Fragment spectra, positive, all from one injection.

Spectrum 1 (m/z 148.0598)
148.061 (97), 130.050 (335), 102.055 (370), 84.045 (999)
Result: [M+H]+ of glutamic acid (C5H9NO4); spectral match. NC(CCC(=O)O)C(=O)O. RT 0.0 min.
Peak assignments: m/z 84.045 C4H6NO+ (loss of CH2O2 + H2O); m/z 102.055 C4H8NO2+ (loss of CH2O2); m/z 130.050 C5H8NO3+ (loss of H2O); m/z 148.061 C5H10NO4+ precursor

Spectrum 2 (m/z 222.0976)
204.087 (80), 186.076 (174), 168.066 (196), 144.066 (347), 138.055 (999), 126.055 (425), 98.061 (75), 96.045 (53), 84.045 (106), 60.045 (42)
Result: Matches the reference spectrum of N-acetylglucosamine. Formula C8H15NO6, ion [M+H]+, structure CC(=O)NC1C(O)OC(CO)C(O)C1O. Could also be N-Acetyl-D-Mannosamine (CC(O)=NC(C=O)C(O)C(O)C(O)CO). RT 0.1 min.
Peak assignments: m/z 60.045 C2H6NO+; m/z 84.045 C4H6NO+; m/z 96.045 C5H6NO+; m/z 98.061 C5H8NO+; m/z 126.055 C6H8NO2+ (loss of C2H8O4); m/z 138.055 C7H8NO2+ (loss of CH8O4); m/z 144.066 C6H10NO3+ (loss of C2H6O3); m/z 168.066 C8H10NO3+ (loss of 3 H2O); m/z 186.076 C8H12NO4+ (loss of 2 H2O); m/z 204.087 C8H14NO5+ (loss of H2O)

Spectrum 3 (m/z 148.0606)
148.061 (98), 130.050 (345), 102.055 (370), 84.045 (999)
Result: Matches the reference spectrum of glutamic acid. Formula C5H9NO4, ion [M+H]+, structure C(=O)(O)C(N)CCC(=O)O. RT 0.3 min.
Peak assignments: m/z 84.045 C4H6NO+ (loss of CH2O2 + H2O); m/z 102.055 C4H8NO2+ (loss of CH2O2); m/z 130.050 C5H8NO3+ (loss of H2O); m/z 148.061 C5H10NO4+ precursor

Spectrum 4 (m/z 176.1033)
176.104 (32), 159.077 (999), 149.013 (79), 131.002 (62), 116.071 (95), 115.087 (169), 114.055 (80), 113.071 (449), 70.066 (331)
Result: [M+H]+ of Citrulline (C6H13N3O3); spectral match. O=C(O)C(N)CCCNC(N)=O. RT 0.3 min.
Peak assignments: m/z 70.066 C4H8N+; m/z 113.071 C5H9N2O+ (loss of CH5NO2); m/z 114.055 C5H8NO2+ (loss of CH6N2O); m/z 115.087 C5H11N2O+ (loss of CH3NO2); m/z 116.071 C5H10NO2+ (*CCCC(N)C(=O)O); m/z 159.077 C6H11N2O3+ (loss of NH3); m/z 176.104 C6H14N3O3+ precursor

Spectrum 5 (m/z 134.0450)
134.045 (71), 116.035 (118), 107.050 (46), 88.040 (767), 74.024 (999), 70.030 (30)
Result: Best structure, with high confidence: Aspartic acid, NC(CC(=O)O)C(=O)O (C4H7NO4, [M+H]+). Class: Carboxylic acids and derivatives. Estimated probability 0.96. RT 0.3 min.
Peak assignments: m/z 74.024 C2H4NO2+ (loss of C2H4O2); m/z 88.040 C3H6NO2+ (loss of CH2O2); m/z 116.035 C4H6NO3+ (loss of H2O); m/z 134.045 C4H8NO4+ precursor
Candidates for C4H7NO4 [M+H]+, with the chance of each: Aspartic acid, NC(CC(=O)O)C(=O)O: 0.96; other: 0.04

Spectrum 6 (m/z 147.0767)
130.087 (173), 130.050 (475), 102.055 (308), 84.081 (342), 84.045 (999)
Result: [M+H]+, C5H10N2O3, N=C(O)CCC(N)C(=O)O, Glutamine [level 2]. RT 0.3 min.
Peak assignments: m/z 84.045 C4H6NO+ (loss of CH5NO2); m/z 102.055 C4H8NO2+ (loss of CH3NO); m/z 130.050 C5H8NO3+ (loss of NH3)

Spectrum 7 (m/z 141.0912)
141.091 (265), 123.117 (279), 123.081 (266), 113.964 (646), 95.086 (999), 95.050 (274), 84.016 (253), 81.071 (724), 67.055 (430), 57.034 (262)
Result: Ion C8H13O2+, likely [M+H]+ of C8H12O2; structure open. Estimated probability 0.94. RT 0.3 min.
Peak assignments: m/z 57.034 C3H5O+ (loss of C5H8O); m/z 67.055 C5H7+ (loss of C3H6O2); m/z 81.071 C6H9+ (loss of C2H4O2); m/z 95.050 C6H7O+ (loss of C2H6O); m/z 95.086 C7H11+ (loss of CH2O2); m/z 123.081 C8H11O+ (loss of H2O); m/z 141.091 C8H13O2+ precursor

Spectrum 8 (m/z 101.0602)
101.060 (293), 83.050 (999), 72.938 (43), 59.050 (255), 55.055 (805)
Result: Ion formula C5H9O2+; adduct and structure open. Estimated probability 1.00. RT 0.3 min.
Peak assignments: m/z 55.055 C4H7+ (loss of CH2O2); m/z 59.050 C3H7O+ (loss of C2H2O); m/z 83.050 C5H7O+ (loss of H2O); m/z 101.060 C5H9O2+ precursor

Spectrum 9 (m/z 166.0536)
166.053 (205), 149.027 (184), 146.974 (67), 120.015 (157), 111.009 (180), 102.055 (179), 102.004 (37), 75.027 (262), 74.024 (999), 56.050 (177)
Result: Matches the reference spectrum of Methionine sulfoxide. Formula C5H11NO3S, ion [M+H]+, structure CS(=O)CCC(N)C(=O)O. RT 0.3 min.
Peak assignments: m/z 56.050 C3H6N+; m/z 74.024 C2H4NO2+ (loss of C3H8OS); m/z 102.055 C4H8NO2+ (*CCC(N)C(=O)O); m/z 149.027 C5H9O3S+ (loss of NH3); m/z 166.053 C5H12NO3S+ precursor

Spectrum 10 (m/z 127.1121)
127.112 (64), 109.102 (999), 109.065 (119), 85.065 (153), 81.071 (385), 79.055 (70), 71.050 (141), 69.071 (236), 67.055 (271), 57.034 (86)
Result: Ion formula C8H15O+; adduct and structure open. Estimated probability 1.00. RT 0.5 min.
Peak assignments: m/z 57.034 C3H5O+ (loss of C5H10); m/z 67.055 C5H7+ (loss of C3H8O); m/z 69.071 C5H9+ (loss of C3H6O); m/z 71.050 C4H7O+ (loss of C4H8); m/z 79.055 C6H7+ (loss of C2H8O); m/z 81.071 C6H9+ (loss of C2H6O); m/z 85.065 C5H9O+ (loss of C3H6); m/z 109.102 C8H13+ (loss of H2O); m/z 127.112 C8H15O+ precursor

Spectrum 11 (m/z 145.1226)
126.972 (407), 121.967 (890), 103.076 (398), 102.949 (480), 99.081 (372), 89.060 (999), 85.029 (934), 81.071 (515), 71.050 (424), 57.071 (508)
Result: Ion C8H17O2+, likely [M+H]+ of C8H16O2; structure open. Estimated probability 0.98. RT 0.5 min.
Peak assignments: m/z 57.071 C4H9+ (loss of C4H8O2); m/z 71.050 C4H7O+ (loss of C4H10O); m/z 81.071 C6H9+ (loss of C2H8O2); m/z 99.081 C6H11O+ (loss of C2H6O); m/z 103.076 C5H11O2+ (loss of C3H6)
Candidates for C8H16O2 [M+H]+, with the chance of each: octanoate, CCCCCCCC(=O)O: 0.25; 5-Methylheptanoic acid, CCC(C)CCCC(=O)O: 0.05; other: 0.70

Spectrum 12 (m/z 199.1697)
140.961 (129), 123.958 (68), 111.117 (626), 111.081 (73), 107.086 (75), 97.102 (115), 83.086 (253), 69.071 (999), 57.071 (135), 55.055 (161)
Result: Ion formula C12H23O2+; adduct and structure open. Estimated probability 1.00. RT 0.5 min.
Peak assignments: m/z 55.055 C4H7+; m/z 57.071 C4H9+; m/z 69.071 C5H9+; m/z 83.086 C6H11+; m/z 97.102 C7H13+; m/z 107.086 C8H11+ (loss of C4H12O2); m/z 111.081 C7H11O+ (loss of C5H12O); m/z 111.117 C8H15+ (loss of C4H8O2)

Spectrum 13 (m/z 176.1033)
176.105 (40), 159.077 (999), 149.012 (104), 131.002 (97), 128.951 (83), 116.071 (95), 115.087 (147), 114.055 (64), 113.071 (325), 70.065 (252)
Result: Tentative: Citrulline (C6H13N3O3, [M+H]+), NC(=O)NCCCC(N)C(=O)O, or a close isomer. RT 0.5 min.
Peak assignments: m/z 70.065 C4H8N+; m/z 113.071 C5H9N2O+ (loss of CH5NO2); m/z 114.055 C5H8NO2+ (loss of CH6N2O); m/z 115.087 C5H11N2O+ (loss of CH3NO2); m/z 116.071 C5H10NO2+ (loss of CH4N2O); m/z 159.077 C6H11N2O3+ (loss of NH3); m/z 176.105 C6H14N3O3+ precursor

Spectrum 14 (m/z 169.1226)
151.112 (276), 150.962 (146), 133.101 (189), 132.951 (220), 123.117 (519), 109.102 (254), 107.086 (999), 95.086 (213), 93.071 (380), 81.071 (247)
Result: Ion C10H17O2+, likely [M+H]+ of C10H16O2; structure open. Estimated probability 0.97. RT 0.5 min.
Peak assignments: m/z 81.071 C6H9+ (loss of C4H8O2); m/z 93.071 C7H9+ (loss of C3H8O2); m/z 95.086 C7H11+ (loss of C3H6O2); m/z 107.086 C8H11+ (loss of C2H6O2); m/z 109.102 C8H13+ (loss of C2H4O2); m/z 123.117 C9H15+ (loss of CH2O2); m/z 133.101 C10H13+ (loss of 2 H2O); m/z 151.112 C10H15O+ (loss of H2O)

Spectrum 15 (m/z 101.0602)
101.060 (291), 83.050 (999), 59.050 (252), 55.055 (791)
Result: Ion formula C5H9O2+; adduct and structure open. Class: Lactones. Estimated probability 1.00. RT 0.6 min.
Peak assignments: m/z 55.055 C4H7+ (loss of CH2O2); m/z 59.050 C3H7O+ (loss of C2H2O); m/z 83.050 C5H7O+ (loss of H2O); m/z 101.060 C5H9O2+ precursor

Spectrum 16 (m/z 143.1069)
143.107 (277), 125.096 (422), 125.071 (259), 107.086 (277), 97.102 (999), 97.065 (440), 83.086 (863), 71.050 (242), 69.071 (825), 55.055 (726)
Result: Ion C8H15O2+, likely [M+H]+ of C8H14O2; structure open. Estimated probability 0.84. RT 0.7 min.
Peak assignments: m/z 55.055 C4H7+ (loss of C4H8O2); m/z 69.071 C5H9+ (loss of C3H6O2); m/z 71.050 C4H7O+ (loss of C4H8O); m/z 83.086 C6H11+ (loss of C2H4O2); m/z 97.065 C6H9O+ (loss of C2H6O); m/z 97.102 C7H13+ (loss of CH2O2); m/z 107.086 C8H11+ (loss of 2 H2O); m/z 125.096 C8H13O+ (loss of H2O); m/z 143.107 C8H15O2+ precursor

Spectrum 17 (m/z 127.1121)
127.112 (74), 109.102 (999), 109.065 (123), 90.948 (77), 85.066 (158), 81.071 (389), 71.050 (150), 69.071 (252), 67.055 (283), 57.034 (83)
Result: Ion formula C8H15O+; adduct and structure open. Estimated probability 1.00. RT 0.7 min.
Peak assignments: m/z 57.034 C3H5O+ (loss of C5H10); m/z 67.055 C5H7+ (loss of C3H8O); m/z 69.071 C5H9+ (loss of C3H6O); m/z 71.050 C4H7O+ (loss of C4H8); m/z 81.071 C6H9+ (loss of C2H6O); m/z 85.066 C5H9O+ (loss of C3H6); m/z 109.102 C8H13+ (loss of H2O); m/z 127.112 C8H15O+ precursor

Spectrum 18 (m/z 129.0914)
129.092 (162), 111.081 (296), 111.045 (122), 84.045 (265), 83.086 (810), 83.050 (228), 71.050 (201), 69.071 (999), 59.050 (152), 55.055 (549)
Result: Ion C7H13O2+, likely [M+H]+ of C7H12O2; structure open. Estimated probability 0.91. RT 0.7 min.
Peak assignments: m/z 55.055 C4H7+ (loss of C3H6O2); m/z 59.050 C3H7O+ (loss of C4H6O); m/z 69.071 C5H9+ (loss of C2H4O2); m/z 71.050 C4H7O+ (loss of C3H6O); m/z 83.050 C5H7O+ (loss of C2H6O); m/z 83.086 C6H11+ (loss of CH2O2); m/z 111.081 C7H11O+ (loss of H2O); m/z 129.092 C7H13O2+ precursor

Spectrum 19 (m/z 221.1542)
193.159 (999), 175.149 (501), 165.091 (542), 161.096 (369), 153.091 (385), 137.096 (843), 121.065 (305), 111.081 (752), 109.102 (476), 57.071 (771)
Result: Ion formula C14H21O2+; adduct and structure open. Estimated probability 1.00. RT 0.8 min.
Peak assignments: m/z 57.071 C4H9+; m/z 109.102 C8H13+; m/z 111.081 C7H11O+; m/z 121.065 C8H9O+; m/z 137.096 C9H13O+ (loss of C5H8O); m/z 153.091 C9H13O2+ (loss of C5H8); m/z 161.096 C11H13O+ (loss of C3H8O); m/z 165.091 C10H13O2+ (loss of C4H8); m/z 175.149 C13H19+ (loss of CH2O2); m/z 193.159 C13H21O+ (loss of CO)

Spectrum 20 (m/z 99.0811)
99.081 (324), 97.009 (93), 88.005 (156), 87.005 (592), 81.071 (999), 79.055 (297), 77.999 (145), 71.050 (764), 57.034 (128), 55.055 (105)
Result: Ion formula C6H11O+; adduct and structure open. Estimated probability 0.92. RT 0.8 min.
Peak assignments: m/z 55.055 C4H7+ (loss of C2H4O); m/z 57.034 C3H5O+ (loss of C3H6); m/z 71.050 C4H7O+ (loss of C2H4); m/z 81.071 C6H9+ (loss of H2O); m/z 99.081 C6H11O+ precursor

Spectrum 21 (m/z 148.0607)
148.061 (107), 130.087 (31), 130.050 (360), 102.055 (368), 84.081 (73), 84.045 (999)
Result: C5H9NO4, seen as [M+H]+. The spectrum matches glutamic acid, NC(CCC(=O)O)C(=O)O (MSI level 2). RT 0.8 min.
Peak assignments: m/z 84.045 C4H6NO+ (loss of CH2O2 + H2O); m/z 102.055 C4H8NO2+ (loss of CH2O2); m/z 130.050 C5H8NO3+ (loss of H2O); m/z 148.061 C5H10NO4+ precursor

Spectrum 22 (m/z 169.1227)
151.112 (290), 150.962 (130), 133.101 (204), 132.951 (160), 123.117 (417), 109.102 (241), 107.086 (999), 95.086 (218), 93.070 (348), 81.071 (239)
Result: Ion C10H17O2+, likely [M+H]+ of C10H16O2; structure open. Estimated probability 0.98. RT 0.8 min.
Peak assignments: m/z 81.071 C6H9+ (loss of C4H8O2); m/z 93.070 C7H9+ (loss of C3H8O2); m/z 95.086 C7H11+ (loss of C3H6O2); m/z 107.086 C8H11+ (loss of C2H6O2); m/z 109.102 C8H13+ (loss of C2H4O2); m/z 123.117 C9H15+ (loss of CH2O2); m/z 133.101 C10H13+ (loss of 2 H2O); m/z 151.112 C10H15O+ (loss of H2O)

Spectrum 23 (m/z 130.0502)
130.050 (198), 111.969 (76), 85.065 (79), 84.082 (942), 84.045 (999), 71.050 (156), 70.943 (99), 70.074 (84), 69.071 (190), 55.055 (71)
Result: Ion formula C5H8NO3+; adduct and structure open. Estimated probability 0.92. RT 0.8 min.
Peak assignments: m/z 55.055 C4H7+ (loss of CHNO3); m/z 71.050 C4H7O+ (loss of CHNO2); m/z 84.045 C4H6NO+ (loss of CH2O2); m/z 130.050 C5H8NO3+ precursor
Candidates, with the chance of each: Pyroglutamic acid, O=C1CCC(C(=O)O)N1 as [M+H]+: 0.23; glutamic acid, NC(CCC(=O)O)C(=O)O as [M+H-H2O]+: 0.16; 4-hydroxy-2,3-dihydro-1H-pyrrole-2-carboxylic acid, O=C(O)C1CC(O)=CN1 as [M+H]+: 0.06; other: 0.55

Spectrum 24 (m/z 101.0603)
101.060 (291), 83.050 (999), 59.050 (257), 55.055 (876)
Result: Ion formula C5H9O2+; adduct and structure open. Estimated probability 1.00. RT 0.8 min.
Peak assignments: m/z 55.055 C4H7+ (loss of CH2O2); m/z 59.050 C3H7O+ (loss of C2H2O); m/z 83.050 C5H7O+ (loss of H2O); m/z 101.060 C5H9O2+ precursor

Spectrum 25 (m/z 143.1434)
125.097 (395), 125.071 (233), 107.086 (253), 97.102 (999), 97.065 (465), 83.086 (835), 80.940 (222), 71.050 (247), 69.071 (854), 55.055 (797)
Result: Ion C9H19O+, likely [M+H]+ of C9H18O; structure open. Estimated probability 0.99. RT 0.9 min.
Peak assignments: m/z 55.055 C4H7+ (loss of C5H12O); m/z 69.071 C5H9+ (loss of C4H10O); m/z 71.050 C4H7O+ (loss of C5H12); m/z 83.086 C6H11+ (loss of C3H8O); m/z 97.102 C7H13+ (loss of C2H6O)

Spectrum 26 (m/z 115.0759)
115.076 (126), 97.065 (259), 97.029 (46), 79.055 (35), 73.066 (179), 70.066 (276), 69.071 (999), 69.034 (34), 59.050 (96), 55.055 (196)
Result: Formula C6H10O2 ([M+H]+), rings plus double bonds: 2. No structure assigned. RT 0.9 min.
Peak assignments: m/z 55.055 C4H7+ (loss of C2H4O2); m/z 59.050 C3H7O+ (loss of C3H4O); m/z 69.071 C5H9+ (loss of CH2O2); m/z 73.066 C4H9O+ (loss of C2H2O); m/z 97.065 C6H9O+ (loss of H2O); m/z 115.076 C6H11O2+ precursor

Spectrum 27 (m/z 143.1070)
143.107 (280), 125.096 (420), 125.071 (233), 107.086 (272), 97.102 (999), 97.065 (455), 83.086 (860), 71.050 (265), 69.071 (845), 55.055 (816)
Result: Ion C8H15O2+, likely [M+H]+ of C8H14O2; structure open. Estimated probability 0.84. RT 1.0 min.
Peak assignments: m/z 55.055 C4H7+ (loss of C4H8O2); m/z 69.071 C5H9+ (loss of C3H6O2); m/z 71.050 C4H7O+ (loss of C4H8O); m/z 83.086 C6H11+ (loss of C2H4O2); m/z 97.065 C6H9O+ (loss of C2H6O); m/z 97.102 C7H13+ (loss of CH2O2); m/z 107.086 C8H11+ (loss of 2 H2O); m/z 125.096 C8H13O+ (loss of H2O); m/z 143.107 C8H15O2+ precursor

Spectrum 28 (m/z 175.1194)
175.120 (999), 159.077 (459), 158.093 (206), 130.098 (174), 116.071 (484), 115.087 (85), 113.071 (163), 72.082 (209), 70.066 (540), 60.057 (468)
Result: Tentative: Arginine (C6H14N4O2, [M+H]+), N=C(N)NCCCC(N)C(=O)O, or a close isomer. RT 1.0 min.
Peak assignments: m/z 70.066 C4H8N+; m/z 72.082 C4H10N+; m/z 113.071 C5H9N2O+ (loss of CH6N2O); m/z 115.087 C5H11N2O+ (loss of CH4N2O); m/z 116.071 C5H10NO2+ (loss of CH5N3); m/z 130.098 C5H12N3O+ (loss of CH3NO); m/z 158.093 C6H12N3O2+ (loss of NH3); m/z 175.120 C6H15N4O2+ precursor

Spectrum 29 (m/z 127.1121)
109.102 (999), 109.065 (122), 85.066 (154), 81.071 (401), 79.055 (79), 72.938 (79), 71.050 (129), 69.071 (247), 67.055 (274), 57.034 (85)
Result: Ion formula C8H15O+; adduct and structure open. Estimated probability 1.00. RT 1.0 min.
Peak assignments: m/z 57.034 C3H5O+ (loss of C5H10); m/z 67.055 C5H7+ (loss of C3H8O); m/z 69.071 C5H9+ (loss of C3H6O); m/z 71.050 C4H7O+ (loss of C4H8); m/z 79.055 C6H7+ (loss of C2H8O); m/z 81.071 C6H9+ (loss of C2H6O); m/z 85.066 C5H9O+ (loss of C3H6); m/z 109.102 C8H13+ (loss of H2O)

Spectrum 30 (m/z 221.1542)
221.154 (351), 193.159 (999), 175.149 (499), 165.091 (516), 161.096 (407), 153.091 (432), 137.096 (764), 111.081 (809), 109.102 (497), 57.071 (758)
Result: Ion formula C14H21O2+; adduct and structure open. Estimated probability 1.00. RT 1.0 min.
Peak assignments: m/z 57.071 C4H9+; m/z 109.102 C8H13+; m/z 111.081 C7H11O+; m/z 137.096 C9H13O+ (loss of C5H8O); m/z 153.091 C9H13O2+ (loss of C5H8); m/z 161.096 C11H13O+ (loss of C3H8O); m/z 165.091 C10H13O2+ (loss of C4H8); m/z 175.149 C13H19+ (loss of CH2O2); m/z 193.159 C13H21O+ (loss of CO); m/z 221.154 C14H21O2+ precursor

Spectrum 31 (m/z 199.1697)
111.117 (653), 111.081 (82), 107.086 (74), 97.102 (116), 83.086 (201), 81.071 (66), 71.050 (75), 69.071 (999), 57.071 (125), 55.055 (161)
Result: Ion formula C12H23O2+; adduct and structure open. Estimated probability 1.00. RT 1.1 min.
Peak assignments: m/z 55.055 C4H7+; m/z 57.071 C4H9+; m/z 69.071 C5H9+; m/z 71.050 C4H7O+; m/z 81.071 C6H9+; m/z 83.086 C6H11+; m/z 97.102 C7H13+; m/z 107.086 C8H11+ (loss of C4H12O2); m/z 111.081 C7H11O+ (loss of C5H12O); m/z 111.117 C8H15+ (loss of C4H8O2)

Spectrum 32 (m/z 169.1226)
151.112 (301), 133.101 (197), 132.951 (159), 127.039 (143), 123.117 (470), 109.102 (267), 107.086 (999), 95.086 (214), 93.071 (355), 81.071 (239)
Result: Ion C10H17O2+, likely [M+H]+ of C10H16O2; structure open. Estimated probability 0.98. RT 1.1 min.
Peak assignments: m/z 81.071 C6H9+ (loss of C4H8O2); m/z 93.071 C7H9+ (loss of C3H8O2); m/z 95.086 C7H11+ (loss of C3H6O2); m/z 107.086 C8H11+ (loss of C2H6O2); m/z 109.102 C8H13+ (loss of C2H4O2); m/z 123.117 C9H15+ (loss of CH2O2); m/z 133.101 C10H13+ (loss of 2 H2O); m/z 151.112 C10H15O+ (loss of H2O)

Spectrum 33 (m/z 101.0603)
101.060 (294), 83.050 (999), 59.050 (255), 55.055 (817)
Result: Ion formula C5H9O2+; adduct and structure open. Class: Lactones. Estimated probability 1.00. RT 1.1 min.
Peak assignments: m/z 55.055 C4H7+ (loss of CH2O2); m/z 59.050 C3H7O+ (loss of C2H2O); m/z 83.050 C5H7O+ (loss of H2O); m/z 101.060 C5H9O2+ precursor

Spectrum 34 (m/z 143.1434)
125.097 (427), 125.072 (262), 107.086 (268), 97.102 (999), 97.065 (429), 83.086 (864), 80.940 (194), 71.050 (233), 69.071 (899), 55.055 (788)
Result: Ion C9H19O+, likely [M+H]+ of C9H18O; structure open. Estimated probability 0.99. RT 1.2 min.
Peak assignments: m/z 55.055 C4H7+ (loss of C5H12O); m/z 69.071 C5H9+ (loss of C4H10O); m/z 71.050 C4H7O+ (loss of C5H12); m/z 83.086 C6H11+ (loss of C3H8O); m/z 97.102 C7H13+ (loss of C2H6O)

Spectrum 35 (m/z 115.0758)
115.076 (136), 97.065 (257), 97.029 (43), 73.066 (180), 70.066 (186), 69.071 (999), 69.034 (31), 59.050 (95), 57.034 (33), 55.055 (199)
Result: Level 4: C6H10O2 | [M+H]+. RT 1.2 min.
Peak assignments: m/z 55.055 C4H7+ (loss of C2H4O2); m/z 59.050 C3H7O+ (loss of C3H4O); m/z 69.071 C5H9+ (loss of CH2O2); m/z 73.066 C4H9O+ (loss of C2H2O); m/z 97.065 C6H9O+ (loss of H2O); m/z 115.076 C6H11O2+ precursor

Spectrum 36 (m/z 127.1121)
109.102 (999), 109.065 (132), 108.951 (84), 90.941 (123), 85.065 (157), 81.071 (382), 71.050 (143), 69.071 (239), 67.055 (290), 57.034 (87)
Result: Ion formula C8H15O+; adduct and structure open. Estimated probability 1.00. RT 1.3 min.
Peak assignments: m/z 57.034 C3H5O+ (loss of C5H10); m/z 67.055 C5H7+ (loss of C3H8O); m/z 69.071 C5H9+ (loss of C3H6O); m/z 71.050 C4H7O+ (loss of C4H8); m/z 81.071 C6H9+ (loss of C2H6O); m/z 85.065 C5H9O+ (loss of C3H6); m/z 109.102 C8H13+ (loss of H2O)

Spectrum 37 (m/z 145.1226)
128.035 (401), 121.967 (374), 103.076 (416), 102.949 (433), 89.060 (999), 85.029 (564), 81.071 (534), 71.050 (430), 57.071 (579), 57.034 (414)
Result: Ion formula C8H17O2+; adduct and structure open. Estimated probability 1.00. RT 1.3 min.
Peak assignments: m/z 57.034 C3H5O+ (loss of C5H12O); m/z 57.071 C4H9+ (loss of C4H8O2); m/z 71.050 C4H7O+ (loss of C4H10O); m/z 81.071 C6H9+ (loss of C2H8O2); m/z 103.076 C5H11O2+ (loss of C3H6)

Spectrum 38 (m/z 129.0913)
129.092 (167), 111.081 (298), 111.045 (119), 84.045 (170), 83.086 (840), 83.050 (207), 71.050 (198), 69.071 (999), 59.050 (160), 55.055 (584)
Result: Ion C7H13O2+, likely [M+H]+ of C7H12O2; structure open. Estimated probability 0.91. RT 1.3 min.
Peak assignments: m/z 55.055 C4H7+ (loss of C3H6O2); m/z 59.050 C3H7O+ (loss of C4H6O); m/z 69.071 C5H9+ (loss of C2H4O2); m/z 71.050 C4H7O+ (loss of C3H6O); m/z 83.050 C5H7O+ (loss of C2H6O); m/z 83.086 C6H11+ (loss of CH2O2); m/z 111.081 C7H11O+ (loss of H2O); m/z 129.092 C7H13O2+ precursor

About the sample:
Organism: Mus musculus
Acquired on: Q-Exactive
Preparation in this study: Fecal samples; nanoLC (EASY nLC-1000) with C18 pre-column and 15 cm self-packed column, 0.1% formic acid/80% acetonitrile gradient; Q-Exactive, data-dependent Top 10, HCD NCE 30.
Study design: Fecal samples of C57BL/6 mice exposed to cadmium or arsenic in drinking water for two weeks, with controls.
Time: 2 weeks exposure
Strain: C57BL/6
Material: feces
Method: nanoLC Q-Exactive positive DDA
Medium: drinking water
Project: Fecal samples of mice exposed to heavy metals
